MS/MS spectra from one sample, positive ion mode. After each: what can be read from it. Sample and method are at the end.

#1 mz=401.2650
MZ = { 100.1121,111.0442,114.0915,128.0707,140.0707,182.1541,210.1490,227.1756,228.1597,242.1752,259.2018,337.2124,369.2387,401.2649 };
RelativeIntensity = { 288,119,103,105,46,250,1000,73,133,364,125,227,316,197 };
ann = ["C6H14N+","C6H7O2+","C6H12NO+","C6H10NO2+","C7H10NO2+","C11H20NO+","C12H20NO2+ (loss of C8H17NO4)","C12H23N2O2+ (loss of C8H14O4)","C12H22NO3+ (loss of C8H15NO3)","C13H24NO3+ (loss of C7H13NO3)","C13H27N2O3+ (loss of C7H10O3)","C18H29N2O4+ (loss of C2H8O2)","C19H33N2O5+ (loss of CH4O)","C20H37N2O6+ (precursor)"]
Ion formula C20H37N2O6+; adduct and structure open. Class: Fatty Acyls. Confidence 1.00. RT = 384 s

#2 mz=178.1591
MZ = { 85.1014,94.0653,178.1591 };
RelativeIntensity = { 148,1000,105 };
ann = ["C6H13+ (loss of C6H7N)","C6H8N+ (loss of C6H12)","C12H20N+ (precursor)"]
Likely formula C12H19N ([M+H]+, ion C12H20N+). Class: Organonitrogen compounds. Confidence 0.99. RT = 381 s

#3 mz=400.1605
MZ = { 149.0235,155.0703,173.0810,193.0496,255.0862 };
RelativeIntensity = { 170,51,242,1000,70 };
ann = ["C8H5O3+","C8H11O3+","C8H13O4+","C10H9O4+","C12H15O6+ (loss of C6H11NO3)"]
Likely formula C18H22O9 ([M+NH4]+, ion C18H26NO9+). Class: Carboxylic acids and derivatives. Confidence 1.00. RT = 401 s

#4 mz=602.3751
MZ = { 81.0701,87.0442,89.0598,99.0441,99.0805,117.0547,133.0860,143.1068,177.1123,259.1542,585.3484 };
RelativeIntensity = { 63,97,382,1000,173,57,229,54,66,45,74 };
ann = ["C6H9+","C4H7O2+","C4H9O2+","C5H7O2+","C6H11O+","C5H9O3+","C6H13O3+","C8H15O2+","C8H17O4+","C13H23O5+","C27H53O13+ (loss of NH3)"]
Likely formula C27H52O13 ([M+NH4]+, ion C27H56NO13+). Confidence 0.99. RT = 404 s

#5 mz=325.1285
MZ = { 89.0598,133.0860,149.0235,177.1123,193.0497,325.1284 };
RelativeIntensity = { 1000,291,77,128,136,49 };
ann = ["C4H9O2+","C6H13O3+ (loss of C10H8O4)","C8H5O3+ (loss of C8H16O4)","C8H17O4+ (loss of C8H4O3)","C10H9O4+ (loss of C6H12O3)","C16H21O7+ (precursor)"]
Ion formula C16H21O7+; adduct and structure open. Class: Benzene and substituted derivatives. Confidence 0.96. RT = 397 s

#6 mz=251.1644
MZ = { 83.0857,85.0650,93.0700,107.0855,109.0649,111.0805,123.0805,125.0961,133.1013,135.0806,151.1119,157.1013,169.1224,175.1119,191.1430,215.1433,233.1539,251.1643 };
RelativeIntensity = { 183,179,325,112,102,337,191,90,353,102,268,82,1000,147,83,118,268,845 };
ann = ["C6H11+ (loss of C9H12O3)","C5H9O+ (loss of C10H14O2)","C7H9+ (loss of C8H14O3)","C8H11+ (loss of C7H12O3)","C7H9O+ (loss of C8H14O2)","C7H11O+ (loss of C8H12O2)","C8H11O+ (loss of C7H12O2)","C8H13O+ (loss of C7H10O2)","C10H13+ (loss of C5H10O3)","C9H11O+ (loss of C6H12O2)","C10H15O+ (loss of C5H8O2)","C12H13+ (loss of C3H10O3)","C10H17O2+ (loss of C5H6O)","C12H15O+ (loss of C3H8O2)","C13H19O+ (loss of C2H4O2)","C15H19O+ (loss of 2 H2O)","C15H21O2+ (loss of H2O)","C15H23O3+ (precursor)"]
Ion formula C15H23O3+; adduct and structure open. Confidence 1.00. RT = 391 s

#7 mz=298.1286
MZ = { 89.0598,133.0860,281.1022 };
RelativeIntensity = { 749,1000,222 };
ann = ["C4H9O2+","C6H13O3+ (loss of C8H7NO3)","C14H17O6+ (loss of NH3)"]
Likely formula C14H16O6 ([M+NH4]+, ion C14H20NO6+). Confidence 0.74. RT = 374 s.
Possible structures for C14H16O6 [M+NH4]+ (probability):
O=C1OCCOCCOCCOC(=O)c2ccccc21 (in silico) (13%)
O=C1OCCOCCOCCOC(=O)c2cccc1c2 (8%)
O=C1OCCOCCOCCOC(=O)c2ccc1cc2 (4%)
not listed (75%)

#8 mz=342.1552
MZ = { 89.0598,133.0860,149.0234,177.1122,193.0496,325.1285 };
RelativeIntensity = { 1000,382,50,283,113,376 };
ann = ["C4H9O2+","C6H13O3+","C8H5O3+ (loss of C8H19NO4)","C8H17O4+ (loss of C8H7NO3)","C10H9O4+ (loss of C6H15NO3)","C16H21O7+ (loss of NH3)"]
Likely formula C16H20O7 ([M+NH4]+, ion C16H24NO7+). Class: Benzene and substituted derivatives. Confidence 0.97. RT = 397 s.
Possible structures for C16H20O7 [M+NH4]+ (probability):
O=C1OCCOCCOCCOCCOC(=O)c2cccc1c2 (25%)
O=C1OCCOCCOCCOCCOC(=O)c2ccccc21 (24%)
not listed (51%)

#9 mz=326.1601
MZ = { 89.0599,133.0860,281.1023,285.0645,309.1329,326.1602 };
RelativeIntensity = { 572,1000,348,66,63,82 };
ann = ["C4H9O2+","C6H13O3+ (loss of C10H11NO3)","C14H17O6+ (loss of C2H7N)","","C16H21O6+ (loss of NH3)","C16H24NO6+ (precursor)"]
Likely formula C16H20O6 ([M+NH4]+, ion C16H24NO6+). Confidence 0.98. RT = 373 s

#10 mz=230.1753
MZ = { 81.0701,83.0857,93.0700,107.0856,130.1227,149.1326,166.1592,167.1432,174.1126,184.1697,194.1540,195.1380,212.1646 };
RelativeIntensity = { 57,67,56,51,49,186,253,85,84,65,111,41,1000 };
ann = ["C6H9+ (loss of C6H15NO3)","C6H11+ (loss of C6H13NO3)","C7H9+ (loss of C5H15NO3)","C8H11+ (loss of C4H13NO3)","C7H16NO+ (loss of C5H8O2)","C11H17+ (loss of CH7NO3)","C11H20N+ (loss of CH2O2 + H2O)","C11H19O+ (loss of CH5NO2)","C8H16NO3+ (loss of C4H8)","C11H22NO+ (loss of CH2O2)","C12H20NO+ (loss of 2 H2O)","C12H19O2+ (loss of H2O + NH3)","C12H22NO2+ (loss of H2O)"]
Likely formula C12H23NO3 ([M+H]+, ion C12H24NO3+). Class: Fatty Acyls. Confidence 0.98. RT = 402 s.
Possible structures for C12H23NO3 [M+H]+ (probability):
12-amino-12-oxododecanoic acid, NC(=O)CCCCCCCCCCC(=O)O (in silico) (21%)
not listed (79%)

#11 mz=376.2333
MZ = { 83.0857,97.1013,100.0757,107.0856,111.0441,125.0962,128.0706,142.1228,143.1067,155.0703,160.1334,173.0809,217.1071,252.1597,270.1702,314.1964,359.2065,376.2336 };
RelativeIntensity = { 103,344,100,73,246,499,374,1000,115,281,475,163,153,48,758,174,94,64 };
ann = ["C6H11+","C7H13+","C5H10NO+","C8H11+","C6H7O2+","C8H13O+","C6H10NO2+","C8H16NO+","C8H15O2+","C8H11O3+","C8H18NO2+","C8H13O4+","C10H17O5+ (loss of C8H17NO2)","","C14H24NO4+ (loss of C4H10O3)","C16H28NO5+ (loss of C2H6O2)","C18H31O7+ (loss of NH3)","C18H34NO7+ (precursor)"]
Ion formula C18H34NO7+; adduct and structure open. Class: Fatty Acyls. Confidence 0.99. RT = 380 s

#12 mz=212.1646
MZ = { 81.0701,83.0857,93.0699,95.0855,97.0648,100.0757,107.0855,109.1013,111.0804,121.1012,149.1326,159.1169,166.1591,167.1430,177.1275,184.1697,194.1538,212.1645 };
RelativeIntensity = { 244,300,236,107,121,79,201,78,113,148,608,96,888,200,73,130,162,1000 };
ann = ["C6H9+ (loss of C6H13NO2)","C6H11+ (loss of C6H11NO2)","C7H9+ (loss of C5H13NO2)","C7H11+ (loss of C5H11NO2)","C6H9O+ (loss of C6H13NO)","C5H10NO+ (loss of C7H12O)","C8H11+ (loss of C4H11NO2)","C8H13+ (loss of C4H9NO2)","C7H11O+ (loss of C5H11NO)","C9H13+ (loss of C3H9NO2)","C11H17+ (loss of CH5NO2)","C12H15+ (loss of 2 H2O + NH3)","C11H20N+ (loss of CH2O2)","C11H19O+ (loss of CH3NO)","C12H17O+ (loss of H2O + NH3)","C11H22NO+ (loss of CO)","C12H20NO+ (loss of H2O)","C12H22NO2+ (precursor)"]
Ion formula C12H22NO2+; adduct and structure open. Confidence 1.00. RT = 402 s

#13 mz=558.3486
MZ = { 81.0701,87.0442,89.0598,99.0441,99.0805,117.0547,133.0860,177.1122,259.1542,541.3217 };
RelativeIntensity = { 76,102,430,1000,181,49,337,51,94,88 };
ann = ["C6H9+","C4H7O2+","C4H9O2+","C5H7O2+","C6H11O+","C5H9O3+","C6H13O3+","C8H17O4+","C13H23O5+","C25H49O12+ (loss of NH3)"]
Likely formula C25H48O12 ([M+NH4]+, ion C25H52NO12+). Confidence 0.98. RT = 398 s

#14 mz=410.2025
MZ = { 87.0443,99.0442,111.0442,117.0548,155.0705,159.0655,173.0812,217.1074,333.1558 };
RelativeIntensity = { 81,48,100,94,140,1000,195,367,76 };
ann = ["C4H7O2+","C5H7O2+","C6H7O2+","C5H9O3+","C8H11O3+","C7H11O4+","C8H13O4+","C10H17O5+ (loss of C7H15NO5)","C15H25O8+ (loss of C2H7NO2)"]
Likely formula C17H28O10 ([M+NH4]+, ion C17H32NO10+). Confidence 0.98. RT = 378 s

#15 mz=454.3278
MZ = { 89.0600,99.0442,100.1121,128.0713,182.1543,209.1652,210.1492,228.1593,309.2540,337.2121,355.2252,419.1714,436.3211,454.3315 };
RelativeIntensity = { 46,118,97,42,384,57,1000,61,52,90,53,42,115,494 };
ann = ["","C5H7O2+","C6H14N+","C6H10NO2+","C11H20NO+","C12H21N2O+","C12H20NO2+","C12H22NO3+","C18H33N2O2+ (loss of C6H11NO3)","C18H29N2O4+ (loss of C6H15NO)","","","","C24H44N3O5+ (precursor)"]
Likely formula C24H43N3O5 ([M+H]+, ion C24H44N3O5+). Confidence 0.93. RT = 377 s

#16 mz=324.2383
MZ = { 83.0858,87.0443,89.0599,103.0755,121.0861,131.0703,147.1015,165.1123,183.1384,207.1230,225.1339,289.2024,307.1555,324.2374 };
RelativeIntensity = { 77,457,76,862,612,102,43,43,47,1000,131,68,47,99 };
ann = ["C6H11+","C4H7O2+","C4H9O2+","C5H11O2+","C5H13O3+","C6H11O3+ (loss of C9H23NO3)","C7H15O3+ (loss of C8H19NO3)","C7H17O4+ (loss of C8H17NO2)","","C9H19O5+ (loss of C6H15NO)","C9H21O6+ (loss of C6H13N)","C15H29O5+ (loss of H2O + NH3)","","C15H34NO6+ (precursor)"]
Likely formula C15H30O6 ([M+NH4]+, ion C15H34NO6+). Confidence 0.99. RT = 392 s

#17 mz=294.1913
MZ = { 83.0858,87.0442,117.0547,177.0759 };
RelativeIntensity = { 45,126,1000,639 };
ann = ["C6H11+","C4H7O2+","C5H9O3+ (loss of C8H19NO3)","C7H13O5+ (loss of C6H15NO)"]
Likely formula C13H24O6 ([M+NH4]+, ion C13H28NO6+). Confidence 0.99. RT = 400 s

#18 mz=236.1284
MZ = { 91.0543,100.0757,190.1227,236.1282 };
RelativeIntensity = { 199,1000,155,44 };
ann = ["C7H7+ (loss of C6H11NO3)","C5H10NO+ (loss of C8H8O2)","C12H16NO+ (loss of CH2O2)","C13H18NO3+ (precursor)"]
Likely formula C13H17NO3 ([M+H]+, ion C13H18NO3+). Confidence 0.98. RT = 379 s

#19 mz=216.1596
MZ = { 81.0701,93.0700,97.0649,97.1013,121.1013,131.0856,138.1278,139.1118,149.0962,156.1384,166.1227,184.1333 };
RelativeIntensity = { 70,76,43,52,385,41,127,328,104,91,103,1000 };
ann = ["C6H9+ (loss of C5H13NO3)","C7H9+ (loss of C4H13NO3)","C6H9O+ (loss of C5H13NO2)","C7H13+ (loss of C4H9NO3)","C9H13+ (loss of C2H9NO3)","C10H11+ (loss of CH11NO3)","C9H16N+ (loss of C2H6O3)","C9H15O+ (loss of C2H7NO2)","C10H13O+ (loss of CH9NO2)","C9H18NO+ (loss of C2H4O2)","C10H16NO+ (loss of CH6O2)","C10H18NO2+ (loss of CH4O)"]
Likely formula C11H21NO3 ([M+H]+, ion C11H22NO3+). Class: Fatty Acyls. Confidence 1.00. RT = 398 s

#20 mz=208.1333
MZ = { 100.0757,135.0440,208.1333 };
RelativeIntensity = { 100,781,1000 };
ann = ["C5H10NO+ (loss of C7H8O)","C8H7O2+ (loss of C4H11N)","C12H18NO2+ (precursor)"]
Ion formula C12H18NO2+; adduct and structure open. Class: Benzene and substituted derivatives. Confidence 1.00. RT = 403 s

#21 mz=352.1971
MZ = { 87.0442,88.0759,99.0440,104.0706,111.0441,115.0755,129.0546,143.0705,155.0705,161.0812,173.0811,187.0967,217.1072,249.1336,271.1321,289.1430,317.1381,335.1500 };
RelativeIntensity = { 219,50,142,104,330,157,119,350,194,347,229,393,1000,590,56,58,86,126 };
ann = ["C4H7O2+","","C5H7O2+","","C6H7O2+","C6H11O2+","C6H9O3+","C7H11O3+","C8H11O3+ (loss of C7H19NO5)","C7H13O4+ (loss of C8H17NO4)","C8H13O4+ (loss of C7H17NO4)","C9H15O4+ (loss of C6H15NO4)","C10H17O5+ (loss of C5H13NO3)","C11H21O6+ (loss of C4H9NO2)","","","",""]
Likely formula C15H26O8 ([M+NH4]+, ion C15H30NO8+). Confidence 0.92. RT = 389 s

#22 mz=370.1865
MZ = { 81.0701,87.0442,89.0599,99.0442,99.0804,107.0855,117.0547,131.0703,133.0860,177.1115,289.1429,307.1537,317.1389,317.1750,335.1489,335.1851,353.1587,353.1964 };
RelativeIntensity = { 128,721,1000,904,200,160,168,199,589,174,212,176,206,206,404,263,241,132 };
ann = ["C6H9+","C4H7O2+","C4H9O2+","C5H7O2+","C6H11O+","C8H11+","C5H9O3+","C6H11O3+","C6H13O3+","C8H17O4+ (loss of C10H11NO3)","C17H21O4+ (loss of CH7NO3)","C17H23O5+ (loss of CH5NO2)","C18H21O5+ (loss of 2 H2O + NH3)","","C18H23O6+ (loss of H2O + NH3)","","C18H25O7+ (loss of NH3)",""]
Likely formula C18H24O7 ([M+NH4]+, ion C18H28NO7+). Confidence 0.97. RT = 398 s

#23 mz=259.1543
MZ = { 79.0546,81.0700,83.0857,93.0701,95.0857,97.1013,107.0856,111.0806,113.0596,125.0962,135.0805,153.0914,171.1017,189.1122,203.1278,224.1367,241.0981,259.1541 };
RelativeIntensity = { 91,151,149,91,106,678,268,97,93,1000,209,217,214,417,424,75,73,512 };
ann = ["C6H7+ (loss of C7H16O5)","C6H9+ (loss of C7H14O5)","C6H11+ (loss of C7H12O5)","C7H9+ (loss of C6H14O5)","C7H11+ (loss of C6H12O5)","C7H13+ (loss of C6H10O5)","C8H11+ (loss of C5H12O5)","C7H11O+ (loss of C6H12O4)","C6H9O2+ (loss of C7H14O3)","C8H13O+ (loss of C5H10O4)","C9H11O+ (loss of C4H12O4)","C9H13O2+ (loss of C4H10O3)","C9H15O3+ (loss of C4H8O2)","C9H17O4+ (loss of C4H6O)","C10H19O4+ (loss of C3H4O)","","","C13H23O5+ (precursor)"]
Ion formula C13H23O5+; adduct and structure open. Confidence 1.00. RT = 392 s

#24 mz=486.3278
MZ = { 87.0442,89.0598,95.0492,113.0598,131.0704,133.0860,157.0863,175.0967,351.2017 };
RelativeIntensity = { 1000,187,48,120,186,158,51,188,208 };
ann = ["C4H7O2+","C4H9O2+","C6H7O+","C6H9O2+","C6H11O3+","C6H13O3+","C8H13O3+","C8H15O4+",""]
Likely formula C22H44O10 ([M+NH4]+, ion C22H48NO10+). Confidence 0.97. RT = 371 s

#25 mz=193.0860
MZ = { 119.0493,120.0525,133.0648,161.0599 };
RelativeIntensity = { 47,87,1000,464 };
ann = ["C8H7O+ (loss of C3H6O2)","","C9H9O+ (loss of C2H4O2)","C10H9O2+ (loss of CH4O)"]
Ion formula C11H13O3+; adduct and structure open. Confidence 1.00. RT = 395 s

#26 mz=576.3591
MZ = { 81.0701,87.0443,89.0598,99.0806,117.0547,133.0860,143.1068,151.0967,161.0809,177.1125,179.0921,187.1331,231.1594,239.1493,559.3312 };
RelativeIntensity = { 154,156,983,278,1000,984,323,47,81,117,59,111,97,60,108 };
ann = ["C6H9+","C4H7O2+","C4H9O2+","C6H11O+","C5H9O3+","C6H13O3+","C8H15O2+","C6H15O4+","C7H13O4+","C8H17O4+","C7H15O5+","C10H19O3+","C12H23O4+","C10H23O6+","C25H51O13+ (loss of NH3)"]
Likely formula C25H50O13 ([M+NH4]+, ion C25H54NO13+). Confidence 1.00. RT = 370 s

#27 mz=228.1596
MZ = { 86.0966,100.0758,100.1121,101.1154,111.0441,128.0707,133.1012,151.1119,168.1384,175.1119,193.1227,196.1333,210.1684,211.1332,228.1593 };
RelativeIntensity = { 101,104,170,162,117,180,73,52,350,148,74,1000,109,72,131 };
ann = ["C5H12N+ (loss of C7H10O3)","C5H10NO+ (loss of C7H12O2)","C6H14N+ (loss of C6H8O3)","","C6H7O2+ (loss of C6H15NO)","C6H10NO2+ (loss of C6H12O)","C10H13+ (loss of C2H9NO3)","C10H15O+ (loss of C2H7NO2)","C10H18NO+ (loss of C2H4O2)","C12H15O+ (loss of 2 H2O + NH3)","C12H17O2+ (loss of H2O + NH3)","C11H18NO2+ (loss of CH4O)","","C12H19O3+ (loss of NH3)","C12H22NO3+ (precursor)"]
Ion formula C12H22NO3+; adduct and structure open. Confidence 0.99. RT = 370 s

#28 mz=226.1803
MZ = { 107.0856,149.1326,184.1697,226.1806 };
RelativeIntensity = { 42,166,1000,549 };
ann = ["C8H11+ (loss of C5H13NO2)","C11H17+ (loss of C2H7NO2)","C11H22NO+ (loss of C2H2O)","C13H24NO2+ (precursor)"]
Ion formula C13H24NO2+; adduct and structure open. Confidence 1.00. RT = 402 s.
Possible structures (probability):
11-acetamidoundecanoic acid, CC(=O)NCCCCCCCCCCC(=O)O as [M+H-H2O]+ (42%)
1-acetyl-azacyclododecan-2-one, CC(=O)N1CCCCCCCCCCC1=O as [M+H]+ (4%)
not listed (54%)

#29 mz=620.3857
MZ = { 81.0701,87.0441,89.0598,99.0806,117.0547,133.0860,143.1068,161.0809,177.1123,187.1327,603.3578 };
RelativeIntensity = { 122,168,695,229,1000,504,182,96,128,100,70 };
ann = ["C6H9+","C4H7O2+","C4H9O2+","C6H11O+","C5H9O3+","C6H13O3+","C8H15O2+","C7H13O4+","C8H17O4+","C10H19O3+","C27H55O14+ (loss of NH3)"]
Likely formula C27H54O14 ([M+NH4]+, ion C27H58NO14+). Confidence 0.99. RT = 373 s

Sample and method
Source given for the study: environmental samples
Instrument: Q Exactive
Material: reef water dissolved organic matter
Setting: coral reef
Dataset: Moorea2021 Diel PearlJam Recharge
Tags: Coral reefs, DOM
MassIVE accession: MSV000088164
